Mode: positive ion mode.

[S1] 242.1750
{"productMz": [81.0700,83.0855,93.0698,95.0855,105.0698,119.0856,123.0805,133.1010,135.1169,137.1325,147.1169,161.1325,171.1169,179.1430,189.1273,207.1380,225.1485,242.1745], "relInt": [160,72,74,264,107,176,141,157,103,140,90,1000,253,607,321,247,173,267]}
Composition C13H24NO3+; not identified further. Elutes at 8.6 min.
Peak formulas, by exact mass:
81.0700 = C6H9+
83.0855 = C6H11+
93.0698 = C7H9+
95.0855 = C7H11+
105.0698 = C8H9+
119.0856 = C9H11+
123.0805 = C8H11O+
133.1010 = C10H13+
135.1169 = C10H15+
137.1325 = C10H17+
147.1169 = C11H15+ (C2H9NO3 lost)
161.1325 = C12H17+ (CH7NO3 lost)
171.1169 = C13H15+ (H9NO3 lost)
179.1430 = C12H19O+ (CH5NO2 lost)
189.1273 = C13H17O+ (2 H2O + NH3 lost)
207.1380 = C13H19O2+ (H2O + NH3 lost)
225.1485 = C13H21O3+ (NH3 lost)
242.1745 = C13H24NO3+ (precursor)

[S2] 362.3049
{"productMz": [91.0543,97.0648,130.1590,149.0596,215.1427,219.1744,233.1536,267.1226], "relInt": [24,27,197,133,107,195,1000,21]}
Composition C23H40NO2+; not identified further. Elutes at 8.5 min.
Peak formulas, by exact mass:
130.1590 = C8H20N+
149.0596 = C9H9O2+
219.1744 = C15H23O+
233.1536 = C15H21O2+

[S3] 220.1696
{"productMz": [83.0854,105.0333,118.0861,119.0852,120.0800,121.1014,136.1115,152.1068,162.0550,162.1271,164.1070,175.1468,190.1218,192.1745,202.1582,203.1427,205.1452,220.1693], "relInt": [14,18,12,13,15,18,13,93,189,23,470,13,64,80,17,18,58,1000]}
Ion C14H22NO+, likely [M+H]+ of C14H21NO; structure open. Elutes at 8.5 min.
Peak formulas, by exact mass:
152.1068 = C9H14NO+ (C5H8 lost)
162.1271 = C11H16N+ (C3H6O lost)
164.1070 = C10H14NO+ (C4H8 lost)
190.1218 = C12H16NO+ (C2H6 lost)
192.1745 = C13H22N+ (CO lost)
205.1452 = C13H19NO+•
220.1693 = C14H22NO+ (precursor)
